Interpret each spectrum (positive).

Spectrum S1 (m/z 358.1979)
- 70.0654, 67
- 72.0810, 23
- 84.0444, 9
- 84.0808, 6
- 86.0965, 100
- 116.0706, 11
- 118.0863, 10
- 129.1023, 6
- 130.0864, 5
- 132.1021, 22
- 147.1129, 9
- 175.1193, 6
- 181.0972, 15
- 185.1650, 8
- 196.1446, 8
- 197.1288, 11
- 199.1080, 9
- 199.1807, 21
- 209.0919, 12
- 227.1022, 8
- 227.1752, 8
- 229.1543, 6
Likely formula C16H27N3O6 ([M+H]+, ion C16H28N3O6+). Estimated probability 0.97. Elutes at 1.6 min.
Annotated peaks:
m/z 70.0654 C4H8N+
m/z 72.0810 C4H10N+
m/z 84.0444 C4H6NO+
m/z 84.0808 C5H10N+
m/z 86.0965 C5H12N+
m/z 116.0706 C5H10NO2+
m/z 118.0863 C5H12NO2+
m/z 129.1023 C6H13N2O+
m/z 130.0864 C6H12NO2+
m/z 132.1021 C6H14NO2+
m/z 147.1129 C6H15N2O2+
m/z 181.0972 C9H13N2O2+
m/z 185.1650 C10H21N2O+
m/z 196.1446 C10H18N3O+
m/z 197.1288 C10H17N2O2+
m/z 199.1080 C9H15N2O3+
m/z 199.1807 C11H23N2O+
m/z 209.0919 C10H13N2O3+
m/z 227.1022 C10H15N2O4+
m/z 227.1752 C12H23N2O2+
m/z 229.1543 C11H21N2O3+

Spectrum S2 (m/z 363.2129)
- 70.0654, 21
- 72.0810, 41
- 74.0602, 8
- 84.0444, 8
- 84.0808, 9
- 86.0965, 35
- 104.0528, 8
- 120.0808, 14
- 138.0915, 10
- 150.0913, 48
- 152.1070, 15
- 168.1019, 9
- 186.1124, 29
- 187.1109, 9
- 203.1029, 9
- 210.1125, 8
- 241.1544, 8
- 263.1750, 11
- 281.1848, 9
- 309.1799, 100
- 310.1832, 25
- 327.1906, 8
Likely formula C16H30N2O7 ([M+H]+, ion C16H31N2O7+). Estimated probability 0.90. Elutes at 1.6 min.
Annotated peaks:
m/z 70.0654 C4H8N+
m/z 72.0810 C4H10N+
m/z 74.0602 C3H8NO+
m/z 84.0444 C4H6NO+
m/z 84.0808 C5H10N+
m/z 86.0965 C5H12N+
m/z 120.0808 C8H10N+
m/z 138.0915 C8H12NO+
m/z 150.0913 C9H12NO+
m/z 152.1070 C9H14NO+
m/z 168.1019 C9H14NO2+
m/z 186.1124 C9H16NO3+
m/z 187.1109 C13H15O+
m/z 203.1029 C8H15N2O4+
m/z 241.1544 C12H21N2O3+
m/z 263.1750 C15H23N2O2+
m/z 281.1848 C15H25N2O3+
m/z 309.1799 C16H25N2O4+
m/z 327.1906 C16H27N2O5+

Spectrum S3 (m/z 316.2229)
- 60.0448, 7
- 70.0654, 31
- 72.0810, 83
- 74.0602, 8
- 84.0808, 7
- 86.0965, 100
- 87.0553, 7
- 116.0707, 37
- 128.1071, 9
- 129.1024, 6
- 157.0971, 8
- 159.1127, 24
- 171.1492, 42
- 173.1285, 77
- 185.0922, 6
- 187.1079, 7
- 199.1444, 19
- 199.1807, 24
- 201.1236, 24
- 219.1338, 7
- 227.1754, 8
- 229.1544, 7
Likely formula C15H29N3O4 ([M+H]+, ion C15H30N3O4+). Estimated probability 0.98. Elutes at 1.7 min.
Annotated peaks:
m/z 60.0448 C2H6NO+
m/z 70.0654 C4H8N+
m/z 72.0810 C4H10N+
m/z 74.0602 C3H8NO+
m/z 84.0808 C5H10N+
m/z 86.0965 C5H12N+
m/z 87.0553 C3H7N2O+
m/z 116.0707 C5H10NO2+
m/z 128.1071 C7H14NO+
m/z 129.1024 C6H13N2O+
m/z 157.0971 C7H13N2O2+
m/z 159.1127 C7H15N2O2+
m/z 171.1492 C9H19N2O+
m/z 173.1285 C8H17N2O2+
m/z 185.0922 C8H13N2O3+
m/z 187.1079 C8H15N2O3+
m/z 199.1444 C10H19N2O2+
m/z 199.1807 C11H23N2O+
m/z 201.1236 C9H17N2O3+
m/z 219.1338 C9H19N2O4+
m/z 227.1754 C12H23N2O2+
m/z 229.1544 C11H21N2O3+

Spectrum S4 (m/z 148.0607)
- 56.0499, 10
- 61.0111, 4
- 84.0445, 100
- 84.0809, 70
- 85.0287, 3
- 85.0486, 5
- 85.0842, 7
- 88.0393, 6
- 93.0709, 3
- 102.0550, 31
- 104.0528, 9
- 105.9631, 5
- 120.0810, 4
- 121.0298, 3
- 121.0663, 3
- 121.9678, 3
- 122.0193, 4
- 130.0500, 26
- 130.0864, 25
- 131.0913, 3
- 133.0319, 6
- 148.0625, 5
glutamic acid, NC(CCC(=O)O)C(=O)O; C5H9NO4, [M+H]+. No standard was run. Class: Carboxylic acids and derivatives. Estimated probability 0.98. Elutes at 1.7 min.
Annotated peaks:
m/z 56.0499 C3H6N+
m/z 84.0445 C4H6NO+
m/z 88.0393 C3H6NO2+
m/z 102.0550 C4H8NO2+
m/z 130.0500 C5H8NO3+
Structure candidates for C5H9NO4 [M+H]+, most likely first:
glutamic acid, NC(CCC(=O)O)C(=O)O: 98%
not listed: 2%

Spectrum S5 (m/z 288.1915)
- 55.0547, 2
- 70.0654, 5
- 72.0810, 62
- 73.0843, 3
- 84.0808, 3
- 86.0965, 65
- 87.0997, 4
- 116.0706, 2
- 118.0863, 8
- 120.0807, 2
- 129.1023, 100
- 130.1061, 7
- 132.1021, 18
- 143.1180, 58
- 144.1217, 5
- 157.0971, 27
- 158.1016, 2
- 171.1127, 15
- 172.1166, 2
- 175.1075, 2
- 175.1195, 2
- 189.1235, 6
Likely formula C13H25N3O4 ([M+H]+, ion C13H26N3O4+). Estimated probability 0.97. Elutes at 1.8 min.
Annotated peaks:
m/z 70.0654 C4H8N+
m/z 72.0810 C4H10N+
m/z 86.0965 C5H12N+
m/z 118.0863 C5H12NO2+
m/z 129.1023 C6H13N2O+
m/z 132.1021 C6H14NO2+
m/z 143.1180 C7H15N2O+
m/z 157.0971 C7H13N2O2+
m/z 171.1127 C8H15N2O2+
m/z 189.1235 C8H17N2O3+
Structure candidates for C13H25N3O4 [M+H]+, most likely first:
Gly-Val-Leu, CC(C)CC(NC(=O)C(NC(=O)CN)C(C)C)C(=O)O: 32%
Gly-Val-Ile, CCC(C)C(NC(=O)C(NC(=O)CN)C(C)C)C(=O)O: 7%
not listed: 61%

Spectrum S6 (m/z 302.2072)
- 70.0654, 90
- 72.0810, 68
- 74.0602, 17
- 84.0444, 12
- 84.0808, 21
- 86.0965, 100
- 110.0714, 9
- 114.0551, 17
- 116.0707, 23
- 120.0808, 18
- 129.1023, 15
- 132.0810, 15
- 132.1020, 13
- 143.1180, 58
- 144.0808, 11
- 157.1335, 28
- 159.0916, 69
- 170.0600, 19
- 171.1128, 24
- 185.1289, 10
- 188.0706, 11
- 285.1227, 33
Likely formula C14H27N3O4 ([M+H]+, ion C14H28N3O4+). Estimated probability 0.95. Elutes at 2.1 min.
Annotated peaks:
m/z 70.0654 C4H8N+
m/z 72.0810 C4H10N+
m/z 74.0602 C3H8NO+
m/z 84.0444 C4H6NO+
m/z 84.0808 C5H10N+
m/z 86.0965 C5H12N+
m/z 110.0714 C5H8N3+
m/z 114.0551 C5H8NO2+
m/z 116.0707 C5H10NO2+
m/z 120.0808 C8H10N+
m/z 129.1023 C6H13N2O+
m/z 132.0810 C9H10N+
m/z 132.1020 C6H14NO2+
m/z 143.1180 C7H15N2O+
m/z 144.0808 C10H10N+
m/z 157.1335 C8H17N2O+
m/z 159.0916 C10H11N2+
m/z 171.1128 C8H15N2O2+
m/z 185.1289 C9H17N2O2+
Structure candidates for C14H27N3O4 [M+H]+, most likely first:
Ala-Ile-Val, CCC(C)C(NC(=O)C(C)N)C(=O)NC(C(=O)O)C(C)C: 8%
Ala-Val-Ile, CCC(C)C(NC(=O)C(NC(=O)C(C)N)C(C)C)C(=O)O: 7%
not listed: 85%

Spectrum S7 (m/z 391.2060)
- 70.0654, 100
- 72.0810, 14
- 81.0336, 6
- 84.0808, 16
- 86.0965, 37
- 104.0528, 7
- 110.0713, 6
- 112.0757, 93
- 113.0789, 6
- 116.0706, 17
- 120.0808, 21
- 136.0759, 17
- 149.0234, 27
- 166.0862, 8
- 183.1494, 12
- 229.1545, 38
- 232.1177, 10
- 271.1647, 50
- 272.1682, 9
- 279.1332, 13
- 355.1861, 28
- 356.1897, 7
Likely formula C17H30N2O8 ([M+H]+, ion C17H31N2O8+). Estimated probability 0.91. Elutes at 2.1 min.
Annotated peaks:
m/z 70.0654 C4H8N+
m/z 72.0810 C4H10N+
m/z 81.0336 C5H5O+
m/z 84.0808 C5H10N+
m/z 86.0965 C5H12N+
m/z 112.0757 C6H10NO+
m/z 116.0706 C5H10NO2+
m/z 120.0808 C8H10N+
m/z 136.0759 C8H10NO+
m/z 149.0234 C8H5O3+
m/z 166.0862 C9H12NO2+
m/z 183.1494 C10H19N2O+
m/z 229.1545 C11H21N2O3+
m/z 232.1177 C10H18NO5+
m/z 271.1647 C13H23N2O4+
m/z 279.1332 C14H19N2O4+
m/z 355.1861 C17H27N2O6+

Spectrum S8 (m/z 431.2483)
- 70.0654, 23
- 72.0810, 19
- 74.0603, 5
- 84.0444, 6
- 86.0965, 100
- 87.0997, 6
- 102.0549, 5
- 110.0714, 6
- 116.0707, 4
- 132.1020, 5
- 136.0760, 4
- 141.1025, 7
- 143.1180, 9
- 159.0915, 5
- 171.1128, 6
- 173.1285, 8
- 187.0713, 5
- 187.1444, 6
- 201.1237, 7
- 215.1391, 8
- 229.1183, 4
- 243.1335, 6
Likely formula C19H34N4O7 ([M+H]+, ion C19H35N4O7+). Estimated probability 0.92. Elutes at 2.2 min.
Annotated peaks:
m/z 70.0654 C4H8N+
m/z 72.0810 C4H10N+
m/z 74.0603 C3H8NO+
m/z 84.0444 C4H6NO+
m/z 86.0965 C5H12N+
m/z 102.0549 C4H8NO2+
m/z 110.0714 C5H8N3+
m/z 116.0707 C5H10NO2+
m/z 132.1020 C6H14NO2+
m/z 136.0760 C8H10NO+
m/z 141.1025 C7H13N2O+
m/z 143.1180 C7H15N2O+
m/z 159.0915 C10H11N2+
m/z 171.1128 C8H15N2O2+
m/z 173.1285 C8H17N2O2+
m/z 187.0713 C7H11N2O4+
m/z 187.1444 C9H19N2O2+
m/z 201.1237 C9H17N2O3+
m/z 215.1391 C10H19N2O3+
m/z 229.1183 C10H17N2O4+
m/z 243.1335 C11H19N2O4+

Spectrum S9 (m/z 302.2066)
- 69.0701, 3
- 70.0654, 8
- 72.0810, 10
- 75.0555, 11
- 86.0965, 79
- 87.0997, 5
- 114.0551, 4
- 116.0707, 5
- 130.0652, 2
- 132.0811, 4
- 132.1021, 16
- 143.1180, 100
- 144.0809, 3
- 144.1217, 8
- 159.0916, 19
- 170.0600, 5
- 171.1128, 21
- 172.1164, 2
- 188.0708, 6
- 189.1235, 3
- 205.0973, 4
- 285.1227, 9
Likely formula C14H27N3O4 ([M+H]+, ion C14H28N3O4+). Estimated probability 0.97. Elutes at 2.3 min.
Annotated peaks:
m/z 70.0654 C4H8N+
m/z 72.0810 C4H10N+
m/z 75.0555 C2H7N2O+
m/z 86.0965 C5H12N+
m/z 114.0551 C5H8NO2+
m/z 116.0707 C5H10NO2+
m/z 132.0811 C9H10N+
m/z 132.1021 C6H14NO2+
m/z 143.1180 C7H15N2O+
m/z 159.0916 C10H11N2+
m/z 171.1128 C8H15N2O2+
Structure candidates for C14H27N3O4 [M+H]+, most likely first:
CC(C)CC(N)C(=O)NCC(=O)NC(CC(C)C)C(=O)O: 13%
Leu-Gly-Ile, CCC(C)C(NC(=O)CNC(=O)C(N)CC(C)C)C(=O)O: 8%
Ile-Gly-Leu, CCC(C)C(N)C(=O)NCC(=O)NC(CC(C)C)C(=O)O: 7%
Ile-Gly-Ile, CCC(C)C(N)C(=O)NCC(=O)NC(C(=O)O)C(C)CC: 5%
not listed: 67%

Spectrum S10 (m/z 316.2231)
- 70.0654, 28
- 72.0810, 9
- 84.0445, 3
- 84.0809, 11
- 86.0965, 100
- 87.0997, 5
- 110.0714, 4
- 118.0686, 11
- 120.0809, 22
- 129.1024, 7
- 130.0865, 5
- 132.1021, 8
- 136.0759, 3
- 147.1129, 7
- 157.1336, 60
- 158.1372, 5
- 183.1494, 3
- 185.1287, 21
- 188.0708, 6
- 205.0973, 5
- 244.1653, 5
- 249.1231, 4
Likely formula C15H29N3O4 ([M+H]+, ion C15H30N3O4+). Estimated probability 0.95. Elutes at 2.3 min.
Annotated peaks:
m/z 70.0654 C4H8N+
m/z 72.0810 C4H10N+
m/z 84.0809 C5H10N+
m/z 86.0965 C5H12N+
m/z 110.0714 C5H8N3+
m/z 120.0809 C8H10N+
m/z 129.1024 C6H13N2O+
m/z 130.0865 C6H12NO2+
m/z 132.1021 C6H14NO2+
m/z 147.1129 C6H15N2O2+
m/z 157.1336 C8H17N2O+
m/z 185.1287 C9H17N2O2+
m/z 244.1653 C11H22N3O3+
Structure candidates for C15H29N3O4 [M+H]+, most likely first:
Ala-Ile-Ile, CCC(C)C(NC(=O)C(NC(=O)C(C)N)C(C)CC)C(=O)O: 8%
Ala-Ile-Leu, CCC(C)C(NC(=O)C(C)N)C(=O)NC(CC(C)C)C(=O)O: 6%
Ala-Leu-Ile, CCC(C)C(NC(=O)C(CC(C)C)NC(=O)C(C)N)C(=O)O: 5%
Ala-Leu-Leu, CC(C)CC(NC(=O)C(CC(C)C)NC(=O)C(C)N)C(=O)O: 3%
not listed: 78%

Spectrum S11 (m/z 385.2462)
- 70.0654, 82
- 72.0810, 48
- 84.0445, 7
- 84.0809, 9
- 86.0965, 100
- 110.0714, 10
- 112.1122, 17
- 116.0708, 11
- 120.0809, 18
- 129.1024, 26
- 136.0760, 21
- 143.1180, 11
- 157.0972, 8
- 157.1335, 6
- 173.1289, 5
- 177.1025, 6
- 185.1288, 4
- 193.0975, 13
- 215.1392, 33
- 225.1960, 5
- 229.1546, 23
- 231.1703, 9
Likely formula C18H32N4O5 ([M+H]+, ion C18H33N4O5+). Estimated probability 0.98. Elutes at 2.3 min.
Annotated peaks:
m/z 70.0654 C4H8N+
m/z 72.0810 C4H10N+
m/z 84.0445 C4H6NO+
m/z 84.0809 C5H10N+
m/z 86.0965 C5H12N+
m/z 110.0714 C5H8N3+
m/z 112.1122 C7H14N+
m/z 116.0708 C5H10NO2+
m/z 120.0809 C8H10N+
m/z 129.1024 C6H13N2O+
m/z 136.0760 C8H10NO+
m/z 143.1180 C7H15N2O+
m/z 157.0972 C7H13N2O2+
m/z 157.1335 C8H17N2O+
m/z 173.1289 C8H17N2O2+
m/z 177.1025 C10H13N2O+
m/z 185.1288 C9H17N2O2+
m/z 193.0975 C10H13N2O2+
m/z 215.1392 C10H19N2O3+
m/z 225.1960 C13H25N2O+
m/z 229.1546 C11H21N2O3+
m/z 231.1703 C11H23N2O3+

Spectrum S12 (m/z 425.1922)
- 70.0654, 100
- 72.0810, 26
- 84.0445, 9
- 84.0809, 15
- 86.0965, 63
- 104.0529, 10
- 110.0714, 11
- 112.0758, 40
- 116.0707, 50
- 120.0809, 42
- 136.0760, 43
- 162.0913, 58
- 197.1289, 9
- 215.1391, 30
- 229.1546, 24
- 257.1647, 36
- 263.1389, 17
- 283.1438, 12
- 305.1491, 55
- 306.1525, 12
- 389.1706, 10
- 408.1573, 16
Likely formula C20H28N2O8 ([M+H]+, ion C20H29N2O8+). Class: Carboxylic acids and derivatives. Estimated probability 0.90. Elutes at 2.3 min.
Annotated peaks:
m/z 70.0654 C4H8N+
m/z 72.0810 C4H10N+
m/z 84.0445 C4H6NO+
m/z 84.0809 C5H10N+
m/z 86.0965 C5H12N+
m/z 112.0758 C6H10NO+
m/z 116.0707 C5H10NO2+
m/z 120.0809 C8H10N+
m/z 136.0760 C8H10NO+
m/z 162.0913 C10H12NO+
m/z 197.1289 C10H17N2O2+
m/z 215.1391 C10H19N2O3+
m/z 229.1546 C11H21N2O3+
m/z 257.1647 C16H21N2O+
m/z 263.1389 C14H19N2O3+
m/z 283.1438 C17H19N2O2+
m/z 305.1491 C16H21N2O4+
m/z 389.1706 C20H25N2O6+

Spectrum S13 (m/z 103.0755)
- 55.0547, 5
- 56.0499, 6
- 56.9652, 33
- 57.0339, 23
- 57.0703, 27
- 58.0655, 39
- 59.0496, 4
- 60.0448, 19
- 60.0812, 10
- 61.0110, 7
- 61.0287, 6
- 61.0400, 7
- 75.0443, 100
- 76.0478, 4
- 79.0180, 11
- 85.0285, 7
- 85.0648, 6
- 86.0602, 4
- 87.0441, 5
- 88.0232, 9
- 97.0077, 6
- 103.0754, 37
Likely formula C5H10O2 ([M+H]+, ion C5H11O2+). Estimated probability 0.94. Elutes at 2.4 min.
Annotated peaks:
m/z 55.0547 C4H7+
m/z 57.0339 C3H5O+
m/z 57.0703 C4H9+
m/z 61.0287 C2H5O2+
m/z 75.0443 C3H7O2+
m/z 85.0648 C5H9O+
m/z 87.0441 C4H7O2+
m/z 103.0754 C5H11O2+ (precursor)
Structure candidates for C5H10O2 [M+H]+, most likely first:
Ethyl propionate, CCOC(=O)CC: 34%
Methyl butyrate, CCCC(=O)OC: 19%
2-ethoxy-2-methyloxirane, CCOC1(C)CO1: 7%
3-ethyl-3-methyldioxetane, CCC1(C)COO1: 3%
not listed: 37%

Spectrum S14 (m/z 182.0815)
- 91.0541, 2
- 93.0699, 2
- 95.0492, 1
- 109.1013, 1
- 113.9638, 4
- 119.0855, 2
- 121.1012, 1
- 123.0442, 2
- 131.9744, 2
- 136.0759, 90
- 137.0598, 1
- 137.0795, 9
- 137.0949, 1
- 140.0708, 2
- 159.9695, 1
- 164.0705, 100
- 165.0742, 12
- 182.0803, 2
Composition C9H12NO3+; not identified further. Estimated probability 0.99. Elutes at 2.4 min.
Annotated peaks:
m/z 136.0759 C8H10NO+
m/z 164.0705 C9H10NO2+
m/z 182.0803 C9H12NO3+ (precursor)

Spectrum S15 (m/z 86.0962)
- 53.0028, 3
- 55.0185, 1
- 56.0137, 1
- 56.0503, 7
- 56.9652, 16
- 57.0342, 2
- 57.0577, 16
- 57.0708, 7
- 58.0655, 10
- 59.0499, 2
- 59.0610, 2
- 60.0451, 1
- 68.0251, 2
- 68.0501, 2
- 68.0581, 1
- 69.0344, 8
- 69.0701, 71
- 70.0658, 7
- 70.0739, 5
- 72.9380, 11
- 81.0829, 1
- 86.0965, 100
Composition C5H12N+; not identified further. Possibly formed in the source. Estimated probability 1.00. Elutes at 2.4 min.
Annotated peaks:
m/z 56.0503 C3H6N+
m/z 57.0708 C4H9+
m/z 58.0655 C3H8N+
m/z 69.0701 C5H9+
m/z 70.0658 C4H8N+
m/z 86.0965 C5H12N+ (precursor)

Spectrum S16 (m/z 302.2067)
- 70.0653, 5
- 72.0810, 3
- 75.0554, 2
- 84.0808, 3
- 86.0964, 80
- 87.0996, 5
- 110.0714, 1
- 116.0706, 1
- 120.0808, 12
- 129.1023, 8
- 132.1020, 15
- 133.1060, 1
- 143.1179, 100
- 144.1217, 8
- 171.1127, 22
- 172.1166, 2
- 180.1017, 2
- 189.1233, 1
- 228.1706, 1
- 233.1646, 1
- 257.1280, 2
Likely formula C14H27N3O4 ([M+H]+, ion C14H28N3O4+). Estimated probability 0.98. Elutes at 2.4 min.
Annotated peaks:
m/z 70.0653 C4H8N+
m/z 86.0964 C5H12N+
m/z 120.0808 C8H10N+
m/z 129.1023 C6H13N2O+
m/z 132.1020 C6H14NO2+
m/z 143.1179 C7H15N2O+
m/z 171.1127 C8H15N2O2+
Structure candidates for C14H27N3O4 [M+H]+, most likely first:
Gly-Ile-Ile, CCC(C)C(NC(=O)C(NC(=O)CN)C(C)CC)C(=O)O: 17%
Gly-Leu-Ile, CCC(C)C(NC(=O)C(CC(C)C)NC(=O)CN)C(=O)O: 5%
Gly-Ile-Leu, CCC(C)C(NC(=O)CN)C(=O)NC(CC(C)C)C(=O)O: 4%
not listed: 74%

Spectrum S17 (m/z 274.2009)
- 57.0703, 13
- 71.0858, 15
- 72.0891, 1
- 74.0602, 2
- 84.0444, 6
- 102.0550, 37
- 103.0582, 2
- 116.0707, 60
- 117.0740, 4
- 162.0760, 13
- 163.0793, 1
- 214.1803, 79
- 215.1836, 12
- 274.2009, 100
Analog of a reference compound (CCCCCCCCNC(CC(=O)O)C(=O)O); mass difference +28.0313, +C2H4. Ion C14H28NO4+, neutral C14H27NO4. The scaffold is a hypothesis. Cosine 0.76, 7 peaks. Elutes at 2.7 min.
Annotated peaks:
m/z 57.0703 C4H9+
m/z 71.0858 C5H11+
m/z 84.0444 C4H6NO+
m/z 102.0550 C4H8NO2+
m/z 116.0707 C5H10NO2+
m/z 162.0760 C6H12NO4+
m/z 214.1803 C12H24NO2+
m/z 274.2009 C14H28NO4+ (precursor)

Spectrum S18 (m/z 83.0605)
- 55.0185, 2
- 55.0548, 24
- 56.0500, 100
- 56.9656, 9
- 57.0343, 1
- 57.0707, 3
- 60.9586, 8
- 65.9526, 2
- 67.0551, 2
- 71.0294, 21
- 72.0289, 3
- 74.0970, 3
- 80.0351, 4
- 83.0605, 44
Likely formula C4H6N2 ([M+H]+, ion C4H7N2+). Estimated probability 0.96. Elutes at 2.9 min.
Annotated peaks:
m/z 56.0500 C3H6N+
m/z 83.0605 C4H7N2+ (precursor)
Structure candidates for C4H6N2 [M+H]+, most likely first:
Fomepizole, Cc1cn[nH]c1: 48%
4-methylimidazole, Cc1cnc[nH]1: 6%
not listed: 46%

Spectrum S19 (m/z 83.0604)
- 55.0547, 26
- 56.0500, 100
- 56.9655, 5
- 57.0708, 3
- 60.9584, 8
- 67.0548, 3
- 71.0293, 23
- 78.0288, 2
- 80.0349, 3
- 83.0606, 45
Likely formula C4H6N2 ([M+H]+, ion C4H7N2+). Estimated probability 0.95. Elutes at 3.0 min.
Annotated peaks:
m/z 56.0500 C3H6N+
m/z 83.0606 C4H7N2+ (precursor)
Structure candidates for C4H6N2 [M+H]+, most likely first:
Fomepizole, Cc1cn[nH]c1: 48%
4-methylimidazole, Cc1cnc[nH]1: 6%
not listed: 46%

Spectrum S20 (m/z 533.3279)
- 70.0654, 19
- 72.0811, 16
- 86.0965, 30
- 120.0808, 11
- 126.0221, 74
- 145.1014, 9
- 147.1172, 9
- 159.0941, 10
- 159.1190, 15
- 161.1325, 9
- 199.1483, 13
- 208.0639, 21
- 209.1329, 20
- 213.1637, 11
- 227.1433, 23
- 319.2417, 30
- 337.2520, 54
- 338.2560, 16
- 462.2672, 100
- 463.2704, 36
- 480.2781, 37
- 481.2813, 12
Level 3: C26H45NO7S | [M+NH4]+ | Taurocholic acid or isomer | CC(CCC(=O)NCCS(=O)(=O)O)C1CCC2C3C(O)CC4CC(O)CCC4(C)C3CC(O)C12C. Elutes at 3.0 min.
Annotated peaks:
m/z 126.0221 C2H8NO3S+
m/z 145.1014 C11H13+
m/z 147.1172 C11H15+
m/z 161.1325 C12H17+
m/z 199.1483 C15H19+
m/z 208.0639 C7H14NO4S+
m/z 213.1637 C16H21+
m/z 227.1433 C16H19O+
m/z 462.2672 C26H40NO4S+
m/z 480.2781 C26H42NO5S+

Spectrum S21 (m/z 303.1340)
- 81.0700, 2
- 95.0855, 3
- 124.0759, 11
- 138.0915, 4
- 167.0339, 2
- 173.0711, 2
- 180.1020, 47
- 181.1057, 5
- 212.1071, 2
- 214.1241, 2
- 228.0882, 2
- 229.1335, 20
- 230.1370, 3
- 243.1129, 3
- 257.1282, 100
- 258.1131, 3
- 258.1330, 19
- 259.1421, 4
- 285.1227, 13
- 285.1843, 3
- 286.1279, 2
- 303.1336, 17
Composition C16H19N2O4+; not identified further. Estimated probability 0.99. Elutes at 3.1 min.
Annotated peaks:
m/z 124.0759 C7H10NO+
m/z 180.1020 C10H14NO2+
m/z 229.1335 C14H17N2O+
m/z 257.1282 C15H17N2O2+
m/z 285.1227 C16H17N2O3+
m/z 303.1336 C16H19N2O4+ (precursor)

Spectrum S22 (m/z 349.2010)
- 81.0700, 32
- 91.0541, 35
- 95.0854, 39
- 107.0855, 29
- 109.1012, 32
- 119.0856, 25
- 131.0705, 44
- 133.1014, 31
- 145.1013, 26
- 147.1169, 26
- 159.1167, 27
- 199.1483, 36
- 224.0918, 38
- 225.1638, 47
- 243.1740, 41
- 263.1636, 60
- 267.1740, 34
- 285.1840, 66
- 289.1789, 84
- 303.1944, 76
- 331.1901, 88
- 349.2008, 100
The ion is best explained as C20H29O5+. Elutes at 3.1 min.
Annotated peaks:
m/z 81.0700 C6H9+
m/z 91.0541 C7H7+
m/z 95.0854 C7H11+
m/z 107.0855 C8H11+
m/z 109.1012 C8H13+
m/z 119.0856 C9H11+
m/z 131.0705 C6H11O3+
m/z 133.1014 C10H13+
m/z 145.1013 C11H13+
m/z 147.1169 C11H15+
m/z 159.1167 C12H15+
m/z 199.1483 C15H19+
m/z 225.1638 C17H21+
m/z 243.1740 C17H23O+
m/z 263.1636 C16H23O3+
m/z 267.1740 C19H23O+
m/z 285.1840 C19H25O2+
m/z 289.1789 C18H25O3+
m/z 303.1944 C19H27O3+
m/z 331.1901 C20H27O4+
m/z 349.2008 C20H29O5+ (precursor)

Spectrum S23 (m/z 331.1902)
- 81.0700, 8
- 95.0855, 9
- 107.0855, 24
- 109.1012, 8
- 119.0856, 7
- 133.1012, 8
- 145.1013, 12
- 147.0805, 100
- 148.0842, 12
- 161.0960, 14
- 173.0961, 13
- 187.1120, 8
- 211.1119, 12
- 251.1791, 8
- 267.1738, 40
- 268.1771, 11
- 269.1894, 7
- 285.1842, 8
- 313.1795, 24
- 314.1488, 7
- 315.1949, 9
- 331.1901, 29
Composition C20H27O4+; not identified further. Estimated probability 1.00. Elutes at 3.1 min.
Annotated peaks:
m/z 81.0700 C6H9+
m/z 95.0855 C7H11+
m/z 107.0855 C8H11+
m/z 109.1012 C8H13+
m/z 119.0856 C9H11+
m/z 133.1012 C10H13+
m/z 145.1013 C11H13+
m/z 147.0805 C10H11O+
m/z 161.0960 C11H13O+
m/z 173.0961 C12H13O+
m/z 187.1120 C13H15O+
m/z 211.1119 C15H15O+
m/z 251.1791 C19H23+
m/z 267.1738 C19H23O+
m/z 269.1894 C19H25O+
m/z 285.1842 C19H25O2+
m/z 313.1795 C20H25O3+
m/z 331.1901 C20H27O4+ (precursor)

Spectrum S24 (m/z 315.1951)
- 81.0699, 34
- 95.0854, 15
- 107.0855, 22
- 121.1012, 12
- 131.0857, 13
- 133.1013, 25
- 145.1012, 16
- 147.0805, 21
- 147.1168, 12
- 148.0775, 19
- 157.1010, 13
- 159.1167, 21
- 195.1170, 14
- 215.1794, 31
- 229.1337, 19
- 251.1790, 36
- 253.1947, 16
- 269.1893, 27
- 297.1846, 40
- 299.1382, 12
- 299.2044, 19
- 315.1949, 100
Composition C20H27O3+; not identified further. Estimated probability 1.00. Elutes at 3.1 min.
Annotated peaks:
m/z 81.0699 C6H9+
m/z 95.0854 C7H11+
m/z 107.0855 C8H11+
m/z 121.1012 C9H13+
m/z 131.0857 C10H11+
m/z 133.1013 C10H13+
m/z 145.1012 C11H13+
m/z 147.0805 C10H11O+
m/z 147.1168 C11H15+
m/z 157.1010 C12H13+
m/z 159.1167 C12H15+
m/z 195.1170 C15H15+
m/z 215.1794 C16H23+
m/z 251.1790 C19H23+
m/z 253.1947 C19H25+
m/z 269.1893 C19H25O+
m/z 297.1846 C20H25O2+
m/z 315.1949 C20H27O3+ (precursor)

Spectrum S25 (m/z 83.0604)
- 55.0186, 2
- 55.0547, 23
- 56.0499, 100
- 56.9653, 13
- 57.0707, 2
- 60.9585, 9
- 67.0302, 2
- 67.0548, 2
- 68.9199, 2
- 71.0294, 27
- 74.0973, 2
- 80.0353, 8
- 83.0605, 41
Likely formula C4H6N2 ([M+H]+, ion C4H7N2+). Estimated probability 0.95. Elutes at 3.2 min.
Annotated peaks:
m/z 56.0499 C3H6N+
m/z 83.0605 C4H7N2+ (precursor)
Structure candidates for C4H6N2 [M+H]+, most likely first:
Fomepizole, Cc1cn[nH]c1: 48%
4-methylimidazole, Cc1cnc[nH]1: 6%
not listed: 46%

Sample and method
Source: Mus musculus
Acquired on: Q-Exactive
Preparation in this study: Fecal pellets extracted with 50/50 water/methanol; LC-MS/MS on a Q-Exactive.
Medium: high-fat diet
Genotype: LDLR knockout
Setting: On counter
Treatment: room air control
Material: feces
Dose: 8 weeks
Cage: 3
Latitude and longitude as deposited: 32.84 N, 117.26 W
Extract: 50/50 water/methanol
Time: collection 14
Dataset: Mouse Fecal Metabolites
Keywords: Mouse, Fecal, Feces
